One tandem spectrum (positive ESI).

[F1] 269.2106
strong (>30%): 57.071 [C4H9+] 67.055 [C5H7+] 69.070 [C5H9+] 81.070 [C6H9+] 93.070 [C7H9+] 95.086 [C7H11+] 136.062 203.895 221.906 251.201 [C16H27O2+]
Result: The ion is C16H29O3+. Confidence 0.96. RT = 5.9 min

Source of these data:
Organism: Mus musculus
Acquired on: Q Exactive
Preparation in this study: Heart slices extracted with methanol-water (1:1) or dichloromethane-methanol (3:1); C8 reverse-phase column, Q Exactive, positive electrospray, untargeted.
Extract: dichloromethane-methanol (3:1)
Method: C8 column, positive mode, Q Exactive
Material: heart slices
Title: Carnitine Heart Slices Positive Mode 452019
